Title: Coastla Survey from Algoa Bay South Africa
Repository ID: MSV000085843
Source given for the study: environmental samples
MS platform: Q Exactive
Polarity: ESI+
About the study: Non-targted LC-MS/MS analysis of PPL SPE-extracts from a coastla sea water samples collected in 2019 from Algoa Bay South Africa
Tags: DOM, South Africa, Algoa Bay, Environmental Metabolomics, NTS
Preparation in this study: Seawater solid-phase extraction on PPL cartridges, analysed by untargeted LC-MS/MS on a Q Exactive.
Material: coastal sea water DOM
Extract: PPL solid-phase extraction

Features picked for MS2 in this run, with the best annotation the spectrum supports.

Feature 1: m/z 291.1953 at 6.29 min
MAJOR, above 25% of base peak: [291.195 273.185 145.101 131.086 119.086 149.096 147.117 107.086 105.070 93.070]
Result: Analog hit: FA 18:4+1O | CCC=CCC1C(=O)C=CC1CCCCCCCC(=O)O | [M+H-H2O]+ | delta +15.9949 | +O. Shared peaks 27, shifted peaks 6. Ion formula C18H27O3+. Reads as an extra oxygen (hydroxylated or oxidized form). The link is tentative.
Peak formulas, by exact mass: m/z 291.195 C18H27O3+ (precursor) | m/z 273.185 C18H25O2+ (H2O lost) | m/z 149.096 C10H13O+ | m/z 147.117 C11H15+ | m/z 145.101 C11H13+ | m/z 131.086 C10H11+ | m/z 119.086 C9H11+ | m/z 107.086 C8H11+ | m/z 105.070 C8H9+ | m/z 93.070 C7H9+

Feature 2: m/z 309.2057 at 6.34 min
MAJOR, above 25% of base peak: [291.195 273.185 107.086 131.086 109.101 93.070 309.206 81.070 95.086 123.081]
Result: Level 3: related to the [M+H-H2O]+ ion of Dihydroartemisinin, CC1CCC2C(C)C(O)OC3OC4(C)CCC1C32OO4, with +C3H6 (+42.0470 Da). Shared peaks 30, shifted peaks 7. Ion formula C18H29O4+. The link is tentative.
Peak formulas, by exact mass: m/z 309.206 C18H29O4+ (precursor) | m/z 291.195 C18H27O3+ (H2O lost) | m/z 273.185 C18H25O2+ (2 H2O lost) | m/z 131.086 C10H11+ | m/z 123.081 C8H11O+ | m/z 109.101 C8H13+ | m/z 107.086 C8H11+ | m/z 95.086 C7H11+ | m/z 93.070 C7H9+ | m/z 81.070 C6H9+

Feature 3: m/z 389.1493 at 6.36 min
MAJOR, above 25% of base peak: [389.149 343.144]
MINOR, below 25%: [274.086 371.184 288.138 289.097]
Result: Ion formula probably C23H21N2O4+. Estimated probability 0.79.
Peak formulas, by exact mass: m/z 389.149 C23H21N2O4+ (precursor) | m/z 343.144 C22H19N2O2+ (CH2O2 lost) | m/z 288.138 C20H18NO+ | m/z 274.086 C18H12NO2+

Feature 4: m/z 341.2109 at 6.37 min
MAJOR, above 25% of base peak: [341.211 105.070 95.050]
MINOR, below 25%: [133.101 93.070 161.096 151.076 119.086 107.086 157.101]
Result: Composition C22H29O3+; not identified further. Estimated probability 1.00.
Peak formulas, by exact mass: m/z 341.211 C22H29O3+ (precursor) | m/z 161.096 C11H13O+ | m/z 157.101 C12H13+ | m/z 151.076 C9H11O2+ | m/z 133.101 C10H13+ | m/z 119.086 C9H11+ | m/z 107.086 C8H11+ | m/z 105.070 C8H9+ | m/z 95.050 C6H7O+ | m/z 93.070 C7H9+

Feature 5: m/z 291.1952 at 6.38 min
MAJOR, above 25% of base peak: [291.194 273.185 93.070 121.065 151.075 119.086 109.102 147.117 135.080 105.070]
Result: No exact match. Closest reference: 8-[3-oxo-2-[(E)-pent-2-enyl]cyclopenten-1-yl]octanoic acid, CCC=CCC1=C(CCCCCCCC(=O)O)CCC1=O ([M+H]+ 293.2111), shifted by -2.0157 (-H2). (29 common, 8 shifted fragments) So [M+H]+ of C18H26O3. Most simply two fewer hydrogens (one more ring or double bond), position undetermined. The link is tentative. May be an in-source fragment of 2.
Peak formulas, by exact mass: m/z 291.194 C18H27O3+ (precursor) | m/z 273.185 C18H25O2+ (H2O lost) | m/z 147.117 C11H15+ | m/z 135.080 C9H11O+ | m/z 121.065 C8H9O+ | m/z 119.086 C9H11+ | m/z 109.102 C8H13+ | m/z 105.070 C8H9+ | m/z 93.070 C7H9+

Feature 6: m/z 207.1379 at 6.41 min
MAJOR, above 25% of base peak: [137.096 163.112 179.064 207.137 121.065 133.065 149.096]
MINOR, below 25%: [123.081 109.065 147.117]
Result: Composition C13H19O2+; not identified further. Estimated probability 1.00.
Peak formulas, by exact mass: m/z 207.137 C13H19O2+ (precursor) | m/z 163.112 C11H15O+ (C2H4O lost) | m/z 149.096 C10H13O+ (C3H6O lost) | m/z 147.117 C11H15+ (C2H4O2 lost) | m/z 137.096 C9H13O+ (C4H6O lost) | m/z 133.065 C9H9O+ (C4H10O lost) | m/z 123.081 C8H11O+ (C5H8O lost) | m/z 121.065 C8H9O+ (C5H10O lost) | m/z 109.065 C7H9O+ (C6H10O lost)

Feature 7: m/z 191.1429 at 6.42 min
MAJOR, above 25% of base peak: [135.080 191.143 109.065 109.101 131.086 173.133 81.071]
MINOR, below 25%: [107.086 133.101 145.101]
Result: Composition C13H19O+; not identified further. Estimated probability 1.00.
Possible structures for C13H18O [M+H]+ (probability): 0.23 4-(2,6,6-trimethylcyclohex-2-en-1-ylidene)but-3-en-2-one, CC(=O)C=C=C1C(C)=CCCC1(C)C | 0.08 4-(6,6-dimethyl-2-bicyclo[3.1.1]hept-2-enyl)but-3-en-2-one, CC(=O)C=CC1=CCC2CC1C2(C)C | 0.69 not listed
Peak formulas, by exact mass: m/z 191.143 C13H19O+ (precursor) | m/z 173.133 C13H17+ (H2O lost) | m/z 145.101 C11H13+ (C2H6O lost) | m/z 135.080 C9H11O+ (C4H8 lost) | m/z 133.101 C10H13+ (C3H6O lost) | m/z 131.086 C10H11+ (C3H8O lost) | m/z 109.101 C8H13+ (C5H6O lost) | m/z 109.065 C7H9O+ (C6H10 lost) | m/z 107.086 C8H11+ (C5H8O lost) | m/z 81.071 C6H9+

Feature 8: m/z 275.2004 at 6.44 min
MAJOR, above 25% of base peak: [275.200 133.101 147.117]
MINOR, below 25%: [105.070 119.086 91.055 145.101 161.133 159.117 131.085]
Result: Composition C18H27O2+; not identified further. Estimated probability 1.00.
Peak formulas, by exact mass: m/z 275.200 C18H27O2+ (precursor) | m/z 161.133 C12H17+ | m/z 159.117 C12H15+ | m/z 147.117 C11H15+ | m/z 145.101 C11H13+ | m/z 133.101 C10H13+ | m/z 131.085 C10H11+ | m/z 119.086 C9H11+ | m/z 105.070 C8H9+ | m/z 91.055 C7H7+

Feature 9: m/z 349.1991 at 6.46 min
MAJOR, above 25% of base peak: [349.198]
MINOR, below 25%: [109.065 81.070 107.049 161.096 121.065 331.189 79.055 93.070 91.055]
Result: Not annotated.

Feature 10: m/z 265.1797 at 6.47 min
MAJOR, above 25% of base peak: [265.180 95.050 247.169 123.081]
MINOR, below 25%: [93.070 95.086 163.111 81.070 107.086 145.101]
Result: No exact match. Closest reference: FA 18:3;O2 ([M+H-H2O]+ 293.2111), shifted by -28.0313 (-C2H4). (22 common, 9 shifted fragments) Ion formula C16H25O3+. Treat the relationship as a lead only.
Peak formulas, by exact mass: m/z 265.180 C16H25O3+ (precursor) | m/z 247.169 C16H23O2+ (H2O lost) | m/z 163.111 C11H15O+ | m/z 145.101 C11H13+ | m/z 123.081 C8H11O+ | m/z 107.086 C8H11+ | m/z 95.086 C7H11+ | m/z 95.050 C6H7O+ | m/z 93.070 C7H9+ | m/z 81.070 C6H9+

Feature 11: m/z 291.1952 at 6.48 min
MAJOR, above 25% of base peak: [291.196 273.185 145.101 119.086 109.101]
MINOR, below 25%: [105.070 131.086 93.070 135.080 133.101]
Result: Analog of 8-[3-oxo-2-[(E)-pent-2-enyl]cyclopenten-1-yl]octanoic acid (CCC=CCC1=C(CCCCCCCC(=O)O)CCC1=O); mass difference -2.0157, -H2. 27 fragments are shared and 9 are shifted. Formula C18H26O3, [M+H]+. Likely change: two fewer hydrogens (one more ring or double bond). The scaffold is a hypothesis.
Peak formulas, by exact mass: m/z 291.196 C18H27O3+ (precursor) | m/z 273.185 C18H25O2+ (H2O lost) | m/z 145.101 C11H13+ | m/z 135.080 C9H11O+ | m/z 133.101 C10H13+ | m/z 131.086 C10H11+ | m/z 119.086 C9H11+ | m/z 109.101 C8H13+ | m/z 105.070 C8H9+ | m/z 93.070 C7H9+

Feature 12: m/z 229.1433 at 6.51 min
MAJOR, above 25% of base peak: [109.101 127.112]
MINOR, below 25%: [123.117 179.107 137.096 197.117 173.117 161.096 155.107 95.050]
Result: Ion C12H21O4+, likely [M+H]+ of C12H20O4; structure open. Estimated probability 0.99.
Peak formulas, by exact mass: m/z 197.117 C11H17O3+ (CH4O lost) | m/z 179.107 C11H15O2+ (CH6O2 lost) | m/z 173.117 C9H17O3+ (C3H4O lost) | m/z 161.096 C11H13O+ (CH8O3 lost) | m/z 155.107 C9H15O2+ (C3H6O2 lost) | m/z 137.096 C9H13O+ (C3H8O3 lost) | m/z 127.112 C8H15O+ | m/z 123.117 C9H15+ | m/z 109.101 C8H13+ | m/z 95.050 C6H7O+

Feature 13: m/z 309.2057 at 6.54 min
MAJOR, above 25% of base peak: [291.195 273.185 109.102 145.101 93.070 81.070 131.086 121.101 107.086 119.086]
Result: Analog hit: FA 18:2;O3 | [M+H-H2O]+ | delta -2.0157 | -H2. 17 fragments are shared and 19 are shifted. That gives C18H29O4+. Treat the relationship as a lead only.
Peak formulas, by exact mass: m/z 291.195 C18H27O3+ (H2O lost) | m/z 273.185 C18H25O2+ (2 H2O lost) | m/z 145.101 C11H13+ | m/z 131.086 C10H11+ | m/z 119.086 C9H11+ | m/z 109.102 C8H13+ | m/z 107.086 C8H11+ | m/z 93.070 C7H9+ | m/z 81.070 C6H9+

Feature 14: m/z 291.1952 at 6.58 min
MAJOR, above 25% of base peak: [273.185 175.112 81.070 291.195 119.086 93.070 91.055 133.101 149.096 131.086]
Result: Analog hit: 8-[3-oxo-2-[(E)-pent-2-enyl]cyclopenten-1-yl]octanoic acid | CCC=CCC1=C(CCCCCCCC(=O)O)CCC1=O | [M+H]+ | delta -2.0157 | -H2. 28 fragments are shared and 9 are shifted. Formula C18H26O3, [M+H]+. Suggests two fewer hydrogens (one more ring or double bond). The formula is firmer than the structure. Possibly an in-source product of 13.
Peak formulas, by exact mass: m/z 291.195 C18H27O3+ (precursor) | m/z 273.185 C18H25O2+ (H2O lost) | m/z 175.112 C12H15O+ | m/z 149.096 C10H13O+ | m/z 133.101 C10H13+ | m/z 131.086 C10H11+ | m/z 119.086 C9H11+ | m/z 93.070 C7H9+ | m/z 91.055 C7H7+ | m/z 81.070 C6H9+

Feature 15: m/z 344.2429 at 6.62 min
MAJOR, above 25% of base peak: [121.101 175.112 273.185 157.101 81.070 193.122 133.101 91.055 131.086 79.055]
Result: Ion C18H34NO5+, likely [M+NH4]+ of C18H30O5; structure open. Estimated probability 0.93.
Peak formulas, by exact mass: m/z 273.185 C18H25O2+ (H9NO3 lost) | m/z 175.112 C12H15O+ | m/z 157.101 C12H13+ | m/z 133.101 C10H13+ | m/z 131.086 C10H11+ | m/z 91.055 C7H7+ | m/z 81.070 C6H9+ | m/z 79.055 C6H7+

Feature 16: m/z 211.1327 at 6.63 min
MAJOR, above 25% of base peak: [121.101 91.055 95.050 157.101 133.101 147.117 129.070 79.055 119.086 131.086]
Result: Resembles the [M+H]+ spectrum of 12-hydroxyjasmonic acid (O=C(O)CC1CCC(=O)C1CC=CCCO, m/z 227.1278); the precursor differs by -O. 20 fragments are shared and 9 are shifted. That gives C12H18O3 ([M+H]+). The scaffold is a hypothesis.
Peak formulas, by exact mass: m/z 157.101 C12H13+ (3 H2O lost) | m/z 147.117 C11H15+ (CH2O2 + H2O lost) | m/z 133.101 C10H13+ (C2H6O3 lost) | m/z 131.086 C10H11+ (C2H8O3 lost) | m/z 129.070 C10H9+ (C2H10O3 lost) | m/z 119.086 C9H11+ (C3H8O3 lost) | m/z 95.050 C6H7O+ | m/z 91.055 C7H7+ | m/z 79.055 C6H7+

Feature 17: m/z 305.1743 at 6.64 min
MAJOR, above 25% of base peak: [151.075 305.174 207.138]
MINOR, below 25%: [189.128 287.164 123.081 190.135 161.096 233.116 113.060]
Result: Composition C18H25O4+; not identified further. Estimated probability 1.00.
Peak formulas, by exact mass: m/z 305.174 C18H25O4+ (precursor) | m/z 287.164 C18H23O3+ (H2O lost) | m/z 207.138 C13H19O2+ (C5H6O2 lost) | m/z 190.135 C13H18O+• | m/z 189.128 C13H17O+ | m/z 161.096 C11H13O+ | m/z 151.075 C9H11O2+ | m/z 123.081 C8H11O+ | m/z 113.060 C6H9O2+

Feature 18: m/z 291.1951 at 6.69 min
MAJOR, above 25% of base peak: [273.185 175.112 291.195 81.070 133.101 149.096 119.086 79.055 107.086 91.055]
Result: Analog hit: FA 18:4+1O | CCC=CCC1C(=O)C=CC1CCCCCCCC(=O)O | [M+H-H2O]+ | delta +15.9949 | +O. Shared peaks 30, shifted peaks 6. Ion formula C18H27O3+. Likely change: an extra oxygen (hydroxylated or oxidized form). Treat the relationship as a lead only.
Peak formulas, by exact mass: m/z 291.195 C18H27O3+ (precursor) | m/z 273.185 C18H25O2+ (H2O lost) | m/z 175.112 C12H15O+ | m/z 149.096 C10H13O+ | m/z 133.101 C10H13+ | m/z 119.086 C9H11+ | m/z 107.086 C8H11+ | m/z 91.055 C7H7+ | m/z 81.070 C6H9+ | m/z 79.055 C6H7+

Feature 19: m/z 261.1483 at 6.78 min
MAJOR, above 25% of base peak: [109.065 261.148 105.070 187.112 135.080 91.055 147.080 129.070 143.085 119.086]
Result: Composition C16H21O3+; not identified further. Estimated probability 1.00.
Peak formulas, by exact mass: m/z 261.148 C16H21O3+ (precursor) | m/z 187.112 C13H15O+ (C3H6O2 lost) | m/z 147.080 C10H11O+ | m/z 143.085 C11H11+ | m/z 135.080 C9H11O+ | m/z 129.070 C10H9+ | m/z 119.086 C9H11+ | m/z 109.065 C7H9O+ | m/z 105.070 C8H9+ | m/z 91.055 C7H7+

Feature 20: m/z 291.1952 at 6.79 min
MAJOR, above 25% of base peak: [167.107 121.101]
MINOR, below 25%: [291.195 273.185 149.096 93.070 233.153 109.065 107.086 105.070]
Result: Level 3: related to the [M+H-2H2O]+ ion of Dihydroartemisinin, CC1CCC2C(C)C(O)OC3OC4(C)CCC1C32OO4, with +C3H6 (+42.0470 Da). (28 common, 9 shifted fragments) Ion formula C18H27O3+. The scaffold is a hypothesis.
Peak formulas, by exact mass: m/z 291.195 C18H27O3+ (precursor) | m/z 273.185 C18H25O2+ (H2O lost) | m/z 233.153 C15H21O2+ (C3H6O lost) | m/z 167.107 C10H15O2+ | m/z 149.096 C10H13O+ | m/z 109.065 C7H9O+ | m/z 107.086 C8H11+ | m/z 105.070 C8H9+ | m/z 93.070 C7H9+

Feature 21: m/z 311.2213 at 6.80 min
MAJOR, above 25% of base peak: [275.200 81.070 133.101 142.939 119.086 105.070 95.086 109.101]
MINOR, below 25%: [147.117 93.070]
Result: Composition C18H31O4+; not identified further. Estimated probability 1.00.
Peak formulas, by exact mass: m/z 275.200 C18H27O2+ (2 H2O lost) | m/z 147.117 C11H15+ | m/z 133.101 C10H13+ | m/z 119.086 C9H11+ | m/z 109.101 C8H13+ | m/z 105.070 C8H9+ | m/z 95.086 C7H11+ | m/z 93.070 C7H9+ | m/z 81.070 C6H9+

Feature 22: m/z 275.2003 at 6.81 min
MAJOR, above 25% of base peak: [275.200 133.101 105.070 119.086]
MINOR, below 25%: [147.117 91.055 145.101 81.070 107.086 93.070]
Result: Composition C18H27O2+; not identified further. Possibly formed in the source. Estimated probability 1.00.
Peak formulas, by exact mass: m/z 275.200 C18H27O2+ (precursor) | m/z 147.117 C11H15+ | m/z 145.101 C11H13+ | m/z 133.101 C10H13+ | m/z 119.086 C9H11+ | m/z 107.086 C8H11+ | m/z 105.070 C8H9+ | m/z 93.070 C7H9+ | m/z 91.055 C7H7+ | m/z 81.070 C6H9+

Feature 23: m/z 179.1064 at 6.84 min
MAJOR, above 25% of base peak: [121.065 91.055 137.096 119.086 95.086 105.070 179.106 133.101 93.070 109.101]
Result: Composition C11H15O2+; not identified further. Estimated probability 1.00.
Peak formulas, by exact mass: m/z 179.106 C11H15O2+ (precursor) | m/z 137.096 C9H13O+ (C2H2O lost) | m/z 133.101 C10H13+ (CH2O2 lost) | m/z 121.065 C8H9O+ (C3H6O lost) | m/z 119.086 C9H11+ (C2H4O2 lost) | m/z 109.101 C8H13+ (C3H2O2 lost) | m/z 105.070 C8H9+ (C3H6O2 lost) | m/z 95.086 C7H11+ (C4H4O2 lost) | m/z 93.070 C7H9+ (C4H6O2 lost) | m/z 91.055 C7H7+ (C4H8O2 lost)

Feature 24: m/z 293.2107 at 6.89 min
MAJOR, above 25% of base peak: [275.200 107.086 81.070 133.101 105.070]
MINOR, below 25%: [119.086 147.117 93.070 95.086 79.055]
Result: Composition C18H29O3+; not identified further. Estimated probability 1.00.
Peak formulas, by exact mass: m/z 275.200 C18H27O2+ (H2O lost) | m/z 147.117 C11H15+ | m/z 133.101 C10H13+ | m/z 119.086 C9H11+ | m/z 107.086 C8H11+ | m/z 105.070 C8H9+ | m/z 95.086 C7H11+ | m/z 93.070 C7H9+ | m/z 81.070 C6H9+ | m/z 79.055 C6H7+

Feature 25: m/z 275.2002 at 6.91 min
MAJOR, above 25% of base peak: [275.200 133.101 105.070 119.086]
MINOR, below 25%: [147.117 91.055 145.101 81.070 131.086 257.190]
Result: Composition C18H27O2+; not identified further. Class: Fatty Acyls. Possibly formed in the source. Estimated probability 1.00.
Peak formulas, by exact mass: m/z 275.200 C18H27O2+ (precursor) | m/z 257.190 C18H25O+ (H2O lost) | m/z 147.117 C11H15+ | m/z 145.101 C11H13+ | m/z 133.101 C10H13+ | m/z 131.086 C10H11+ | m/z 119.086 C9H11+ | m/z 105.070 C8H9+ | m/z 91.055 C7H7+ | m/z 81.070 C6H9+

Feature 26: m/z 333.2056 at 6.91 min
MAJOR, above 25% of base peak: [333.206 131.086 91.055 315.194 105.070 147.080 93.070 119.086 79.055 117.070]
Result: Composition C20H29O4+; not identified further. Estimated probability 1.00.
Peak formulas, by exact mass: m/z 333.206 C20H29O4+ (precursor) | m/z 147.080 C10H11O+ | m/z 131.086 C10H11+ | m/z 119.086 C9H11+ | m/z 117.070 C9H9+ | m/z 105.070 C8H9+ | m/z 93.070 C7H9+ | m/z 91.055 C7H7+ | m/z 79.055 C6H7+

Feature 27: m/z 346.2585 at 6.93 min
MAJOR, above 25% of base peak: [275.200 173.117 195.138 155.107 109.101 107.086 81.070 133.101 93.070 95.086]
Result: Ion C18H36NO5+, likely [M+NH4]+ of C18H32O5; structure open. Class: Fatty Acyls. Estimated probability 0.98.
Peak formulas, by exact mass: m/z 275.200 C18H27O2+ (H9NO3 lost) | m/z 173.117 C9H17O3+ | m/z 155.107 C9H15O2+ | m/z 133.101 C10H13+ | m/z 109.101 C8H13+ | m/z 107.086 C8H11+ | m/z 95.086 C7H11+ | m/z 93.070 C7H9+ | m/z 81.070 C6H9+

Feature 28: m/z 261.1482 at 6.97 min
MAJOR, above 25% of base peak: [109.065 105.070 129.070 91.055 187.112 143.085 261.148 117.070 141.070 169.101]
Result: Composition C16H21O3+; not identified further. Estimated probability 1.00.
Peak formulas, by exact mass: m/z 261.148 C16H21O3+ (precursor) | m/z 187.112 C13H15O+ (C3H6O2 lost) | m/z 169.101 C13H13+ (C3H8O3 lost) | m/z 143.085 C11H11+ | m/z 141.070 C11H9+ | m/z 129.070 C10H9+ | m/z 117.070 C9H9+ | m/z 109.065 C7H9O+ | m/z 105.070 C8H9+ | m/z 91.055 C7H7+

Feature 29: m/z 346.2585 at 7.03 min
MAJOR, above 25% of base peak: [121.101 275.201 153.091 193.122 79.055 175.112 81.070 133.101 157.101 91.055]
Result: Ion C18H36NO5+, likely [M+NH4]+ of C18H32O5; structure open. Class: Fatty Acyls. Estimated probability 0.95.
Peak formulas, by exact mass: m/z 275.201 C18H27O2+ (H9NO3 lost) | m/z 175.112 C12H15O+ | m/z 157.101 C12H13+ | m/z 153.091 C9H13O2+ | m/z 133.101 C10H13+ | m/z 91.055 C7H7+ | m/z 81.070 C6H9+ | m/z 79.055 C6H7+

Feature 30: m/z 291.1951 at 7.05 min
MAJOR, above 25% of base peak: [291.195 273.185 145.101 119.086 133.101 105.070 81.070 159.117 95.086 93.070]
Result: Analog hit: FA 18:4+1O | CCC=CCC1C(=O)C=CC1CCCCCCCC(=O)O | [M+H-H2O]+ | delta +15.9949 | +O. (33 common, 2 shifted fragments) Ion formula C18H27O3+. Reads as an extra oxygen (hydroxylated or oxidized form). The formula is firmer than the structure.
Peak formulas, by exact mass: m/z 291.195 C18H27O3+ (precursor) | m/z 273.185 C18H25O2+ (H2O lost) | m/z 159.117 C12H15+ | m/z 145.101 C11H13+ | m/z 133.101 C10H13+ | m/z 119.086 C9H11+ | m/z 105.070 C8H9+ | m/z 95.086 C7H11+ | m/z 93.070 C7H9+ | m/z 81.070 C6H9+
